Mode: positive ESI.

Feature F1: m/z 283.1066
241.097  10000 (C14H13N2O2+ loss of C2H2O)
213.102  6519 (C13H13N2O+ loss of C3H2O2)
226.072  4236
198.079  3521
212.089  3411
225.065  2803 (C13H9N2O2+ loss of C3H6O)
197.075  2042
199.089  2017
240.087  1763
227.121  1598
242.101  1541
211.085  1497 (C13H11N2O+ loss of C3H4O2)
255.111  1312 (C15H15N2O2+ loss of CO)
237.098  1122
227.076  1014
239.088  983
184.095  894
169.083  888
170.083  837
131.087  799
186.088  780
194.086  780
195.063  704
214.101  704
238.084  628 (C15H12NO2+ loss of CH3NO)
170.046  615
142.083  596
196.078  596 (C13H10NO+ loss of C3H5NO2)
Assignment: The ion is C16H15N2O3+. Confidence 0.94. RT 3.7 min.

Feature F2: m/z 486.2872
325.254  10000
283.241  8398 (C21H31+)
450.265  7266 (C25H40NO4S+ loss of 2 H2O)
215.175  4529
307.239  3728 (C23H31+ loss of C2H13NO6S)
126.021  3699 (C2H8NO3S+)
201.163  3594 (C15H21+)
284.247  3257
215.148  2471 (C12H23OS+)
451.271  2074
149.131  2059 (C11H17+)
326.250  1931
147.110  1847
187.145  1396
213.159  1337
173.138  1317 (C10H21S+)
175.147  1233 (C13H19+)
121.102  1208 (C9H13+)
189.162  1198 (C14H21+)
159.120  1168 (C9H19S+)
308.234  1168
199.141  1133
211.155  1099
161.130  1064
203.147  1050 (C11H23OS+)
133.103  1039 (C7H17S+)
135.116  1039 (C10H15+)
281.217  990
Assignment: Likely formula C25H43NO6S ([M+H]+, ion C25H44NO6S+). Confidence 0.92. RT 4.4 min.
Candidates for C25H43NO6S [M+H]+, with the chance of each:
- CC(CC(=O)NCCS(=O)(=O)O)C1CCC2C3CCC4CC(O)CCC4(C)C3CC(O)C12C (in silico) 14%
- CC(CC(=O)NCCS(=O)(=O)O)C1CCC2C1C(C)CC1C2C(O)CC2CC(O)CCC21C 13%
- CC(CC(=O)NCCS(=O)(=O)O)C1CCC2C3C(O)CC4CC(O)CCC4(C)C3CCC12C 13%
- none of these 60%

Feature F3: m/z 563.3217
411.324  10000 (C25H47O2S+ loss of C3H4O7)
429.340  4692 (C25H49O3S+ loss of C3H2O6)
412.327  4626
393.319  2915
464.278  2703
465.295  2201
430.327  1798
447.343  1785
208.063  1620
295.239  1514 (C22H31+)
253.198  1500 (C16H29S+)
213.164  1415 (C16H21+)
339.259  1415
255.207  1388
199.151  1368 (C12H23S+)
215.174  1368
201.163  1355 (C15H21+)
251.180  1322 (C19H23+)
227.179  1302 (C17H23+)
394.320  1276
241.196  1104
309.244  1071 (C19H33O3+)
413.331  1018
123.116  998 (C9H15+)
526.252  991
157.126  965
126.023  939
466.281  912
Assignment: The ion is C28H51O9S+. Confidence 0.96. RT 4.5 min.
Candidates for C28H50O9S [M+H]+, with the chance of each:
- CC(CCC(C)C1C(O)C(O)C2C3CC(O)C4(O)CC(O)CCC4(C)C3CCC12C)C(C)COS(=O)(=O)O 6%
- CC(CCC(O)(COS(=O)(=O)O)C(C)C)C1CC(O)C2C3CC(O)C4(O)CC(O)CCC4(C)C3CCC12C 5%
- CC(O)(CCCCC(C)(O)C1CCC2C3C(O)CC4CC(O)CCC4(C)C3CC(O)C21C)COS(=O)(=O)O (in silico) 4%
- none of these 85%

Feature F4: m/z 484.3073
126.023  10000 (C2H8NO3S+)
341.285  5073
323.272  4675 (C24H35+ loss of C2H11NO5S)
466.295  3267 (C26H44NO4S+ loss of H2O)
208.066  2932 (C7H14NO4S+)
161.134  2651 (C9H21S+)
201.162  2365 (C15H21+)
215.175  2174
175.150  2064 (C10H23S+)
149.131  1962 (C11H17+)
467.275  1749
177.127  1688 (C12H17O+)
135.116  1641 (C10H15+)
203.177  1586 (C15H23+)
147.115  1559 (C11H15+)
133.102  1552 (C10H13+)
159.120  1510 (C9H19S+)
302.141  1436 (C14H24NO4S+ loss of C12H22O)
231.166  1415
213.166  1401 (C13H25S+)
187.150  1394 (C11H23S+)
191.144  1394 (C13H19O+)
222.080  1360 (C8H16NO4S+)
173.128  1251
177.163  1216 (C13H21+)
217.195  1190 (C16H25+)
107.086  1176 (C8H11+)
178.134  1169
Assignment: The ion is C26H46NO5S+. Confidence 1.00. RT 5.3 min.

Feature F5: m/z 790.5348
184.072  10000 (C5H15NO4P+)
164.007  4268
645.484  1965
226.952  1841
649.508  1787
120.964  1742
646.488  1726
185.077  1621
788.508  1215
650.513  1083
200.951  1072
790.535  931 (C45H77NO8P+ precursor)
647.500  882
787.543  837
744.451  799
158.964  795
627.511  754
649.457  682 (C38H66O6P+ loss of C7H11NO2)
146.976  651
174.957  632
787.505  579
163.974  553 (C3H3NO5P+)
624.517  534
336.911  515
216.925  504
341.311  466
481.219  450
294.930  443
Assignment: Tentative composition C45H77NO8P+. Class: Glycerophospholipids. Confidence 0.76. RT 9.1 min.

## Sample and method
Source given for the study: animalia
Acquired on: maXis
Preparation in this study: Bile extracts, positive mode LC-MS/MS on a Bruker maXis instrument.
Method: positive mode LC-MS/MS, maXis
Material: bile
Project: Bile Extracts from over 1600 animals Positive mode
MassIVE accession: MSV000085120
